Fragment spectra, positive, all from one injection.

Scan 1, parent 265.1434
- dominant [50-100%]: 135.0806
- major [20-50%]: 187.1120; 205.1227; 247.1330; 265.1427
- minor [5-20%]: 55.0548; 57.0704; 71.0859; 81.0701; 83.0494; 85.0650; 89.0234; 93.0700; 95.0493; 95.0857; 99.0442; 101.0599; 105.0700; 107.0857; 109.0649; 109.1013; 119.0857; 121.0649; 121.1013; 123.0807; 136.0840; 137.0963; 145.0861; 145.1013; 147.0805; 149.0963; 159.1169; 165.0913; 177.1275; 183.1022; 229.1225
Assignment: The ion is C15H21O4+. (p = 1.00). Retention 202 s.
Fragment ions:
- 55.0548 C4H7+
- 57.0704 C4H9+
- 71.0859 C5H11+
- 81.0701 C6H9+
- 83.0494 C5H7O+
- 85.0650 C5H9O+
- 89.0234 C3H5O3+
- 93.0700 C7H9+
- 95.0493 C6H7O+
- 95.0857 C7H11+
- 99.0442 C5H7O2+
- 101.0599 C5H9O2+
- 105.0700 C8H9+
- 107.0857 C8H11+
- 109.0649 C7H9O+
- 109.1013 C8H13+
- 119.0857 C9H11+
- 121.0649 C8H9O+
- 121.1013 C9H13+
- 123.0807 C8H11O+
- 135.0806 C9H11O+
- 137.0963 C9H13O+
- 145.0861 C7H13O3+
- 145.1013 C11H13+
- 147.0805 C10H11O+
- 149.0963 C10H13O+
- 159.1169 C12H15+
- 165.0913 C10H13O2+
- 177.1275 C12H17O+
- 183.1022 C10H15O3+
- 187.1120 C13H15O+
- 205.1227 C13H17O2+
- 229.1225 C15H17O2+
- 247.1330 C15H19O3+
- 265.1427 C15H21O4+ precursor

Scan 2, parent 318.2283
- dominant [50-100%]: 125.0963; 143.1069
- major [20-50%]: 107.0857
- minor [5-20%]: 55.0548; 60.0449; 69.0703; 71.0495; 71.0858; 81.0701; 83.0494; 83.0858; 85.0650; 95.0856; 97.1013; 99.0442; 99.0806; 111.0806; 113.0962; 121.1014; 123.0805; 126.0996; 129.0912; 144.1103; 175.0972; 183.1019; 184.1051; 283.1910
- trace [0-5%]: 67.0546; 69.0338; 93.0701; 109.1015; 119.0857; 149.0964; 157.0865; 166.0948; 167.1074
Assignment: Likely formula C16H28O5 ([M+NH4]+, ion C16H32NO5+). (p = 0.99). Retention 202 s.
Fragment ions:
- 55.0548 C4H7+
- 67.0546 C5H7+
- 69.0703 C5H9+
- 71.0495 C4H7O+
- 71.0858 C5H11+
- 81.0701 C6H9+
- 83.0494 C5H7O+
- 83.0858 C6H11+
- 85.0650 C5H9O+
- 93.0701 C7H9+
- 95.0856 C7H11+
- 97.1013 C7H13+
- 99.0442 C5H7O2+
- 99.0806 C6H11O+
- 107.0857 C8H11+
- 109.1015 C8H13+
- 111.0806 C7H11O+
- 113.0962 C7H13O+
- 119.0857 C9H11+
- 121.1014 C9H13+
- 123.0805 C8H11O+
- 125.0963 C8H13O+
- 129.0912 C7H13O2+
- 143.1069 C8H15O2+
- 157.0865 C8H13O3+
- 167.1074 C10H15O2+
- 175.0972 C8H15O4+
- 283.1910 C16H27O4+

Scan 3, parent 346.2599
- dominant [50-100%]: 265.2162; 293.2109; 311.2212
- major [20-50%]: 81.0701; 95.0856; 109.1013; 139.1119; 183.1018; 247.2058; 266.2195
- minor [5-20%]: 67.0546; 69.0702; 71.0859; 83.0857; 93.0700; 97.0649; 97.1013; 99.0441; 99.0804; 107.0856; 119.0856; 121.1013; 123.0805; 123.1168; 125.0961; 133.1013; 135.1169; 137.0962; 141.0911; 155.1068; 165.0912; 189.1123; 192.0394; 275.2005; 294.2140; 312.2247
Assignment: Likely formula C18H32O5 ([M+NH4]+, ion C18H36NO5+). (p = 0.99). Retention 206 s.
Fragment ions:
- 67.0546 C5H7+
- 69.0702 C5H9+
- 71.0859 C5H11+
- 81.0701 C6H9+
- 83.0857 C6H11+
- 93.0700 C7H9+
- 95.0856 C7H11+
- 97.0649 C6H9O+
- 97.1013 C7H13+
- 99.0441 C5H7O2+
- 99.0804 C6H11O+
- 107.0856 C8H11+
- 109.1013 C8H13+
- 119.0856 C9H11+
- 121.1013 C9H13+
- 123.0805 C8H11O+
- 123.1168 C9H15+
- 125.0961 C8H13O+
- 133.1013 C10H13+
- 135.1169 C10H15+
- 137.0962 C9H13O+
- 139.1119 C9H15O+
- 141.0911 C8H13O2+
- 155.1068 C9H15O2+
- 165.0912 C10H13O2+
- 183.1018 C10H15O3+
- 189.1123 C9H17O4+
- 247.2058 C17H27O+
- 265.2162 C17H29O2+
- 275.2005 C18H27O2+
- 293.2109 C18H29O3+
- 311.2212 C18H31O4+

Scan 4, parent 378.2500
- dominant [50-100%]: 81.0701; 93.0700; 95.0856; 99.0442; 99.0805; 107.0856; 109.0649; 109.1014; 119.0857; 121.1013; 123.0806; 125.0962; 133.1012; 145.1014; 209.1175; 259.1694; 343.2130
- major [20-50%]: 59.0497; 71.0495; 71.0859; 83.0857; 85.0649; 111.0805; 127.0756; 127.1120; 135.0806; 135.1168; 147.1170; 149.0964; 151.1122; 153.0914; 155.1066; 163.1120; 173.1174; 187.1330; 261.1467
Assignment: The ion is C18H36NO7+. This ion alone may not settle the call. (p = 0.91). Retention 206 s.
Fragment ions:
- 59.0497 C3H7O+
- 71.0495 C4H7O+
- 71.0859 C5H11+
- 81.0701 C6H9+
- 83.0857 C6H11+
- 85.0649 C5H9O+
- 93.0700 C7H9+
- 95.0856 C7H11+
- 99.0442 C5H7O2+
- 99.0805 C6H11O+
- 107.0856 C8H11+
- 109.0649 C7H9O+
- 109.1014 C8H13+
- 111.0805 C7H11O+
- 119.0857 C9H11+
- 121.1013 C9H13+
- 123.0806 C8H11O+
- 125.0962 C8H13O+
- 127.0756 C7H11O2+
- 127.1120 C8H15O+
- 133.1012 C10H13+
- 135.0806 C9H11O+
- 135.1168 C10H15+
- 145.1014 C11H13+
- 147.1170 C11H15+
- 149.0964 C10H13O+
- 151.1122 C10H15O+
- 153.0914 C9H13O2+
- 155.1066 C9H15O2+
- 163.1120 C11H15O+
- 173.1174 C9H17O3+
- 187.1330 C10H19O3+
- 259.1694 C17H23O2+
- 343.2130 C18H31O6+

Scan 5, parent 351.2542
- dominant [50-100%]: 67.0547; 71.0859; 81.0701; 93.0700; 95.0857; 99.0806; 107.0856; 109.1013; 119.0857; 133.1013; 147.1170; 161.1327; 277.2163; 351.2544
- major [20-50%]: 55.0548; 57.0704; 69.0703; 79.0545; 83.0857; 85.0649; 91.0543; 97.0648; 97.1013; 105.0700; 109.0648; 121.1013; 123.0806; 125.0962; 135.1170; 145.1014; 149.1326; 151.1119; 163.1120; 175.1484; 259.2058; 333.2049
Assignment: The ion is C21H35O4+. (p = 1.00). Retention 207 s.
Fragment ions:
- 55.0548 C4H7+
- 57.0704 C4H9+
- 67.0547 C5H7+
- 69.0703 C5H9+
- 71.0859 C5H11+
- 79.0545 C6H7+
- 81.0701 C6H9+
- 83.0857 C6H11+
- 85.0649 C5H9O+
- 91.0543 C7H7+
- 93.0700 C7H9+
- 95.0857 C7H11+
- 97.0648 C6H9O+
- 97.1013 C7H13+
- 99.0806 C6H11O+
- 105.0700 C8H9+
- 107.0856 C8H11+
- 109.0648 C7H9O+
- 109.1013 C8H13+
- 119.0857 C9H11+
- 121.1013 C9H13+
- 123.0806 C8H11O+
- 125.0962 C8H13O+
- 133.1013 C10H13+
- 135.1170 C10H15+
- 145.1014 C11H13+
- 147.1170 C11H15+
- 149.1326 C11H17+
- 151.1119 C10H15O+
- 161.1327 C12H17+
- 163.1120 C11H15O+
- 175.1484 C13H19+
- 259.2058 C18H27O+
- 277.2163 C18H29O2+
- 351.2544 C21H35O4+ precursor

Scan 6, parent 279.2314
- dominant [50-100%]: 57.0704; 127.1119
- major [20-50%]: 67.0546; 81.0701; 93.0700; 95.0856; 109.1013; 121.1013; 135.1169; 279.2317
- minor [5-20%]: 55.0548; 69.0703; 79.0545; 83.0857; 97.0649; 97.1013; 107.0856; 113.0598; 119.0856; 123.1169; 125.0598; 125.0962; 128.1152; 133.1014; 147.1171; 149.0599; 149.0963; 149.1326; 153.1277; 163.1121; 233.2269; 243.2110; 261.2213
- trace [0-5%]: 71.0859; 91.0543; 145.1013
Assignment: The ion is C18H31O2+. (p = 1.00). Retention 207 s.
Fragment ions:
- 55.0548 C4H7+
- 57.0704 C4H9+
- 67.0546 C5H7+
- 69.0703 C5H9+
- 71.0859 C5H11+
- 79.0545 C6H7+
- 81.0701 C6H9+
- 83.0857 C6H11+
- 91.0543 C7H7+
- 93.0700 C7H9+
- 95.0856 C7H11+
- 97.0649 C6H9O+
- 97.1013 C7H13+
- 107.0856 C8H11+
- 109.1013 C8H13+
- 113.0598 C6H9O2+
- 119.0856 C9H11+
- 121.1013 C9H13+
- 123.1169 C9H15+
- 125.0598 C7H9O2+
- 125.0962 C8H13O+
- 127.1119 C8H15O+
- 133.1014 C10H13+
- 135.1169 C10H15+
- 145.1013 C11H13+
- 147.1171 C11H15+
- 149.0963 C10H13O+
- 149.1326 C11H17+
- 153.1277 C10H17O+
- 163.1121 C11H15O+
- 233.2269 C17H29+
- 243.2110 C18H27+
- 261.2213 C18H29O+
- 279.2317 C18H31O2+ precursor

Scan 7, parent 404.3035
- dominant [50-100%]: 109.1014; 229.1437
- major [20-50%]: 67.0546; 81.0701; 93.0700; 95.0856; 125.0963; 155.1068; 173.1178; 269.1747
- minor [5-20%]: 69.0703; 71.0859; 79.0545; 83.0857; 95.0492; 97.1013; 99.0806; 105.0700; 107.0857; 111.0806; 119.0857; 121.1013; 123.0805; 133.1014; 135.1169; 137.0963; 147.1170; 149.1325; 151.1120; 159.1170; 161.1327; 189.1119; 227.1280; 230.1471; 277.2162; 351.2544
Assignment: Likely formula C21H38O6 ([M+NH4]+, ion C21H42NO6+). (p = 0.98). Retention 207 s.
Fragment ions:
- 67.0546 C5H7+
- 69.0703 C5H9+
- 71.0859 C5H11+
- 79.0545 C6H7+
- 81.0701 C6H9+
- 83.0857 C6H11+
- 93.0700 C7H9+
- 95.0492 C6H7O+
- 95.0856 C7H11+
- 97.1013 C7H13+
- 99.0806 C6H11O+
- 105.0700 C8H9+
- 107.0857 C8H11+
- 109.1014 C8H13+
- 111.0806 C7H11O+
- 119.0857 C9H11+
- 121.1013 C9H13+
- 123.0805 C8H11O+
- 125.0963 C8H13O+
- 133.1014 C10H13+
- 135.1169 C10H15+
- 137.0963 C9H13O+
- 147.1170 C11H15+
- 149.1325 C11H17+
- 151.1120 C10H15O+
- 155.1068 C9H15O2+
- 159.1170 C12H15+
- 161.1327 C12H17+
- 173.1178 C9H17O3+
- 189.1119 C9H17O4+
- 229.1437 C12H21O4+
- 277.2162 C18H29O2+
- 351.2544 C21H35O4+

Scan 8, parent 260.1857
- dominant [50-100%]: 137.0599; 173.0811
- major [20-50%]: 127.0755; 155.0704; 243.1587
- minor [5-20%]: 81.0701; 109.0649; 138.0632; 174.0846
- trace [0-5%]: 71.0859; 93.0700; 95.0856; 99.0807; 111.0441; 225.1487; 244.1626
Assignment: Likely formula C13H22O4 ([M+NH4]+, ion C13H26NO4+). (p = 0.99). Retention 208 s.
Fragment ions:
- 81.0701 C6H9+
- 95.0856 C7H11+
- 109.0649 C7H9O+
- 111.0441 C6H7O2+
- 127.0755 C7H11O2+
- 137.0599 C8H9O2+
- 173.0811 C8H13O4+
- 225.1487 C13H21O3+
- 243.1587 C13H23O4+

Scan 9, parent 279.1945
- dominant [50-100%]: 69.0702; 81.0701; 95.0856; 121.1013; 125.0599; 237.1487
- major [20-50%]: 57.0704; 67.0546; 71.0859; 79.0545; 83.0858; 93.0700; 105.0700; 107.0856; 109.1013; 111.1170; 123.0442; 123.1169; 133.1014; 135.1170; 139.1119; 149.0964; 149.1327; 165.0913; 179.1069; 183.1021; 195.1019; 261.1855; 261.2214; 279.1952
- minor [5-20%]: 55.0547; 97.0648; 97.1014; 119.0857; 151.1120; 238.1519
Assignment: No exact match. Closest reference: FA 18:3;O ([M+H-H2O]+ 277.2162), shifted by +1.9793 (+O -CH2). Ion formula C17H27O3+. The scaffold is a hypothesis. Retention 209 s.
Fragment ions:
- 55.0547 C4H7+
- 57.0704 C4H9+
- 67.0546 C5H7+
- 69.0702 C5H9+
- 71.0859 C5H11+
- 79.0545 C6H7+
- 81.0701 C6H9+
- 83.0858 C6H11+
- 93.0700 C7H9+
- 95.0856 C7H11+
- 97.0648 C6H9O+
- 97.1014 C7H13+
- 105.0700 C8H9+
- 107.0856 C8H11+
- 109.1013 C8H13+
- 119.0857 C9H11+
- 121.1013 C9H13+
- 123.1169 C9H15+
- 133.1014 C10H13+
- 135.1170 C10H15+
- 149.0964 C10H13O+
- 149.1327 C11H17+
- 151.1120 C10H15O+
- 165.0913 C10H13O2+
- 179.1069 C11H15O2+
- 237.1487 C14H21O3+
- 261.1855 C17H25O2+
- 279.1952 C17H27O3+ precursor

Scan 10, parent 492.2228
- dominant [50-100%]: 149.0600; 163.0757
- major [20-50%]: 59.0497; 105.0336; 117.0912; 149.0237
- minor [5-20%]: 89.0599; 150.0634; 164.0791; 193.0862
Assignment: Likely formula C25H30O9 ([M+NH4]+, ion C25H34NO9+). (p = 0.98). Retention 214 s.
Fragment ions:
- 59.0497 C3H7O+
- 89.0599 C4H9O2+
- 105.0336 C7H5O+
- 117.0912 C6H13O2+
- 149.0237 C8H5O3+
- 149.0600 C9H9O2+
- 163.0757 C10H11O2+
- 193.0862 C11H13O3+

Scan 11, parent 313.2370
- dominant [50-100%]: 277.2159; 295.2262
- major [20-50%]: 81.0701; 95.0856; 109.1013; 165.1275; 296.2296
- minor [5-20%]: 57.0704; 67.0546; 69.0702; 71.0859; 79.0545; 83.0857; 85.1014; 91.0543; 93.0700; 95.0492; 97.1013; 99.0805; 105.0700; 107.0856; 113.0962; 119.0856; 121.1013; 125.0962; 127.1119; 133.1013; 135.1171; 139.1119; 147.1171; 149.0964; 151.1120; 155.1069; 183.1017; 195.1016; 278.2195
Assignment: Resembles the [M+H-H2O]+ spectrum of FA 18:2;O3 (m/z 311.2217); the precursor differs by +H2. That gives C18H33O4+. The link is tentative. Retention 217 s.
Fragment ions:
- 57.0704 C4H9+
- 67.0546 C5H7+
- 69.0702 C5H9+
- 71.0859 C5H11+
- 79.0545 C6H7+
- 81.0701 C6H9+
- 83.0857 C6H11+
- 85.1014 C6H13+
- 91.0543 C7H7+
- 93.0700 C7H9+
- 95.0492 C6H7O+
- 95.0856 C7H11+
- 97.1013 C7H13+
- 99.0805 C6H11O+
- 105.0700 C8H9+
- 107.0856 C8H11+
- 109.1013 C8H13+
- 113.0962 C7H13O+
- 119.0856 C9H11+
- 121.1013 C9H13+
- 125.0962 C8H13O+
- 127.1119 C8H15O+
- 133.1013 C10H13+
- 135.1171 C10H15+
- 139.1119 C9H15O+
- 147.1171 C11H15+
- 149.0964 C10H13O+
- 151.1120 C10H15O+
- 165.1275 C11H17O+
- 277.2159 C18H29O2+
- 295.2262 C18H31O3+

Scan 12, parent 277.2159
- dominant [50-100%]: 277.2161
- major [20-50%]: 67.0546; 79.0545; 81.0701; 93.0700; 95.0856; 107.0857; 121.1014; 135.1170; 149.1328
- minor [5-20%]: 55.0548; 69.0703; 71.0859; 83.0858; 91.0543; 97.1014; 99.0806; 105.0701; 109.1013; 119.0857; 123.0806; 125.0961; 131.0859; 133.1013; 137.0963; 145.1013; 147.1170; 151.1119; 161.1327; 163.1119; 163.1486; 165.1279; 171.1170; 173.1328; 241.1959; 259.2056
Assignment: The ion is C18H29O2+. (p = 1.00). Retention 219 s.
Fragment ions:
- 55.0548 C4H7+
- 67.0546 C5H7+
- 69.0703 C5H9+
- 71.0859 C5H11+
- 79.0545 C6H7+
- 81.0701 C6H9+
- 83.0858 C6H11+
- 91.0543 C7H7+
- 93.0700 C7H9+
- 95.0856 C7H11+
- 97.1014 C7H13+
- 99.0806 C6H11O+
- 105.0701 C8H9+
- 107.0857 C8H11+
- 109.1013 C8H13+
- 119.0857 C9H11+
- 121.1014 C9H13+
- 123.0806 C8H11O+
- 125.0961 C8H13O+
- 131.0859 C10H11+
- 133.1013 C10H13+
- 135.1170 C10H15+
- 137.0963 C9H13O+
- 145.1013 C11H13+
- 147.1170 C11H15+
- 149.1328 C11H17+
- 151.1119 C10H15O+
- 161.1327 C12H17+
- 163.1119 C11H15O+
- 163.1486 C12H19+
- 165.1279 C11H17O+
- 173.1328 C13H17+
- 241.1959 C18H25+
- 259.2056 C18H27O+
- 277.2161 C18H29O2+ precursor

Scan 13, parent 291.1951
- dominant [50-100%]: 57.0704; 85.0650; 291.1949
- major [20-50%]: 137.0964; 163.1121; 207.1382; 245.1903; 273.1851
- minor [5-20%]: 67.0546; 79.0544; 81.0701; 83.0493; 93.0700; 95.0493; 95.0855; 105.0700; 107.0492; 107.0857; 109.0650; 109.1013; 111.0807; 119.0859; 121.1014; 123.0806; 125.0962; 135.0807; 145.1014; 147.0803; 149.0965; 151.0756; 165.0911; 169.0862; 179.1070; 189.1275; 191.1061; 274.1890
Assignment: The ion is C18H27O3+. (p = 0.99). Retention 220 s.
Fragment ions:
- 57.0704 C4H9+
- 67.0546 C5H7+
- 79.0544 C6H7+
- 81.0701 C6H9+
- 83.0493 C5H7O+
- 85.0650 C5H9O+
- 93.0700 C7H9+
- 95.0493 C6H7O+
- 95.0855 C7H11+
- 105.0700 C8H9+
- 107.0492 C7H7O+
- 107.0857 C8H11+
- 109.0650 C7H9O+
- 109.1013 C8H13+
- 111.0807 C7H11O+
- 119.0859 C9H11+
- 121.1014 C9H13+
- 123.0806 C8H11O+
- 125.0962 C8H13O+
- 135.0807 C9H11O+
- 137.0964 C9H13O+
- 145.1014 C11H13+
- 147.0803 C10H11O+
- 149.0965 C10H13O+
- 151.0756 C9H11O2+
- 163.1121 C11H15O+
- 165.0911 C10H13O2+
- 169.0862 C9H13O3+
- 179.1070 C11H15O2+
- 189.1275 C13H17O+
- 191.1061 C12H15O2+
- 207.1382 C13H19O2+
- 245.1903 C17H25O+
- 273.1851 C18H25O2+
- 291.1949 C18H27O3+ precursor

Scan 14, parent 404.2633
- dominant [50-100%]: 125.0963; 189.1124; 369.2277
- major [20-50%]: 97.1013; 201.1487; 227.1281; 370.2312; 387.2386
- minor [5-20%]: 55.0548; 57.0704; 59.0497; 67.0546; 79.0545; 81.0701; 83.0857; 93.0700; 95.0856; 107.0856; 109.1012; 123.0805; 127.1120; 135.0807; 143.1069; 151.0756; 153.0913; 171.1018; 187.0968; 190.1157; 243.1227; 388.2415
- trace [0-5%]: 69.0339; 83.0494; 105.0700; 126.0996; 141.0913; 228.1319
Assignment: Likely formula C20H34O7 ([M+NH4]+, ion C20H38NO7+). (p = 0.96). Retention 221 s.
Fragment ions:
- 55.0548 C4H7+
- 57.0704 C4H9+
- 59.0497 C3H7O+
- 67.0546 C5H7+
- 79.0545 C6H7+
- 81.0701 C6H9+
- 83.0857 C6H11+
- 93.0700 C7H9+
- 95.0856 C7H11+
- 97.1013 C7H13+
- 107.0856 C8H11+
- 109.1012 C8H13+
- 123.0805 C8H11O+
- 125.0963 C8H13O+
- 127.1120 C8H15O+
- 135.0807 C9H11O+
- 141.0913 C8H13O2+
- 143.1069 C8H15O2+
- 151.0756 C9H11O2+
- 153.0913 C9H13O2+
- 171.1018 C9H15O3+
- 187.0968 C9H15O4+
- 189.1124 C9H17O4+
- 201.1487 C11H21O3+
- 227.1281 C12H19O4+
- 243.1227 C12H19O5+
- 369.2277 C20H33O6+
- 387.2386 C20H35O7+

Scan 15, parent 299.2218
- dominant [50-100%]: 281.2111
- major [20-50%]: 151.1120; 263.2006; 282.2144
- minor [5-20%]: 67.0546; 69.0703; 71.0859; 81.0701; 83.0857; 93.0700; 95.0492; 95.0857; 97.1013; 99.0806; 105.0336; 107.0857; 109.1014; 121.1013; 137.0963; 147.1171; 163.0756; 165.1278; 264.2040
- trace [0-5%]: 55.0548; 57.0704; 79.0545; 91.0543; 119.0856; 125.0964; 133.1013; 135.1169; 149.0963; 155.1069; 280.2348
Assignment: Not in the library, but it fragments like FA 18:2;O offset by +1.9793 = +O -CH2. Ion C17H31O4+, neutral C17H30O4. The link is tentative. Retention 221 s.
Fragment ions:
- 55.0548 C4H7+
- 57.0704 C4H9+
- 67.0546 C5H7+
- 69.0703 C5H9+
- 71.0859 C5H11+
- 79.0545 C6H7+
- 81.0701 C6H9+
- 83.0857 C6H11+
- 91.0543 C7H7+
- 93.0700 C7H9+
- 95.0492 C6H7O+
- 95.0857 C7H11+
- 97.1013 C7H13+
- 99.0806 C6H11O+
- 107.0857 C8H11+
- 109.1014 C8H13+
- 119.0856 C9H11+
- 121.1013 C9H13+
- 125.0964 C8H13O+
- 133.1013 C10H13+
- 135.1169 C10H15+
- 137.0963 C9H13O+
- 147.1171 C11H15+
- 149.0963 C10H13O+
- 151.1120 C10H15O+
- 155.1069 C9H15O2+
- 165.1278 C11H17O+
- 263.2006 C17H27O2+
- 281.2111 C17H29O3+

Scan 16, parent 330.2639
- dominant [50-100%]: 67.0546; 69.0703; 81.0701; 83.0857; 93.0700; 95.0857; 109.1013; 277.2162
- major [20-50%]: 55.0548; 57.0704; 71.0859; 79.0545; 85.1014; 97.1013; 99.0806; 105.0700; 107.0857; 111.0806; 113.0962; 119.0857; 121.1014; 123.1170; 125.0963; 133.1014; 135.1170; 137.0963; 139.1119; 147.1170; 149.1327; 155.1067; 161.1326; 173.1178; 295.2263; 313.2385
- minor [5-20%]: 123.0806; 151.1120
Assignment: The ion is C18H36NO4+. (p = 1.00). Retention 221 s.
Fragment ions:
- 55.0548 C4H7+
- 57.0704 C4H9+
- 67.0546 C5H7+
- 69.0703 C5H9+
- 71.0859 C5H11+
- 79.0545 C6H7+
- 81.0701 C6H9+
- 83.0857 C6H11+
- 85.1014 C6H13+
- 93.0700 C7H9+
- 95.0857 C7H11+
- 97.1013 C7H13+
- 99.0806 C6H11O+
- 105.0700 C8H9+
- 107.0857 C8H11+
- 109.1013 C8H13+
- 111.0806 C7H11O+
- 113.0962 C7H13O+
- 119.0857 C9H11+
- 121.1014 C9H13+
- 123.0806 C8H11O+
- 123.1170 C9H15+
- 125.0963 C8H13O+
- 133.1014 C10H13+
- 135.1170 C10H15+
- 137.0963 C9H13O+
- 139.1119 C9H15O+
- 147.1170 C11H15+
- 149.1327 C11H17+
- 151.1120 C10H15O+
- 155.1067 C9H15O2+
- 161.1326 C12H17+
- 173.1178 C9H17O3+
- 277.2162 C18H29O2+
- 295.2263 C18H31O3+
- 313.2385 C18H33O4+

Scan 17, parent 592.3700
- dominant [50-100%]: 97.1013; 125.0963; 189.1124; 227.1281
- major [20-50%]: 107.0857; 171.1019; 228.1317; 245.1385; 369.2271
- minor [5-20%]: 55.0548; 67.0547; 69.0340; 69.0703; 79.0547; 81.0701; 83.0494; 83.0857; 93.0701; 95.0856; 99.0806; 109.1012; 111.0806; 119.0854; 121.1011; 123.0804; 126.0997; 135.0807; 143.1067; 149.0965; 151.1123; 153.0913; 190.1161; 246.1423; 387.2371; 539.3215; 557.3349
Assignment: Likely formula C29H50O11 ([M+NH4]+, ion C29H54NO11+). (p = 0.96). Retention 222 s.
Fragment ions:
- 55.0548 C4H7+
- 67.0547 C5H7+
- 69.0340 C4H5O+
- 69.0703 C5H9+
- 79.0547 C6H7+
- 81.0701 C6H9+
- 83.0494 C5H7O+
- 83.0857 C6H11+
- 93.0701 C7H9+
- 95.0856 C7H11+
- 97.1013 C7H13+
- 99.0806 C6H11O+
- 107.0857 C8H11+
- 109.1012 C8H13+
- 111.0806 C7H11O+
- 119.0854 C9H11+
- 121.1011 C9H13+
- 123.0804 C8H11O+
- 125.0963 C8H13O+
- 135.0807 C9H11O+
- 143.1067 C8H15O2+
- 149.0965 C10H13O+
- 151.1123 C10H15O+
- 153.0913 C9H13O2+
- 171.1019 C9H15O3+
- 189.1124 C9H17O4+
- 227.1281 C12H19O4+
- 245.1385 C12H21O5+
- 369.2271 C20H33O6+
- 387.2371 C20H35O7+
- 539.3215 C29H47O9+
- 557.3349 C29H49O10+

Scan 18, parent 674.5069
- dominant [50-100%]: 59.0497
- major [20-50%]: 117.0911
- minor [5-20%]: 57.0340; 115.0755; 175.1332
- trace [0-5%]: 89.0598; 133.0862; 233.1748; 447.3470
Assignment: [M+NH4]+ of C33H68O12: PPG (11), CC(O)COC(C)COC(C)COC(C)COC(C)COC(C)COC(C)COC(C)COC(C)COC(C)COC(C)CO. Likely class: Organooxygen compounds. (p = 0.93). Retention 223 s.
Fragment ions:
- 57.0340 C3H5O+
- 59.0497 C3H7O+
- 89.0598 C4H9O2+ (piece *COC(C)CO)
- 115.0755 C6H11O2+
- 117.0911 C6H13O2+
- 133.0862 C6H13O3+
- 175.1332 C9H19O3+
- 233.1748 C12H25O4+
Chance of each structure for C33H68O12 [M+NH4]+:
- 93% PPG (11), CC(O)COC(C)COC(C)COC(C)COC(C)COC(C)COC(C)COC(C)COC(C)COC(C)COC(C)CO
- 7% other

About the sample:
Sample origin: Homo sapiens
Acquired on: Q Exactive
Extract: ethanol-water (9:1)
Material: arm skin swab
Method: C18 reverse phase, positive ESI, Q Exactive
Time: day 6
Accession: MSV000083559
